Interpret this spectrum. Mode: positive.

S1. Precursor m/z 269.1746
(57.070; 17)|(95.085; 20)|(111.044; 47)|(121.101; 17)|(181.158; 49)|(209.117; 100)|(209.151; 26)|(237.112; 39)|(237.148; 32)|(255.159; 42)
Ion formula C15H25O4+; adduct and structure open. Observed at 10.3 min.
Fragment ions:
57.070: C4H9+
95.085: C7H11+
111.044: C6H7O2+
121.101: C9H13+
181.158: C12H21O+ (C3H4O3 lost)
209.117: C12H17O3+ (C3H8O lost)
237.148: C14H21O3+ (CH4O lost)
255.159: C14H23O4+ (CH2 lost)

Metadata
Source given for the study: environmental samples
Run details: method: laboratory 16; material: marine dissolved organic matter, PPL extract; extract: PPL solid-phase extraction
Study: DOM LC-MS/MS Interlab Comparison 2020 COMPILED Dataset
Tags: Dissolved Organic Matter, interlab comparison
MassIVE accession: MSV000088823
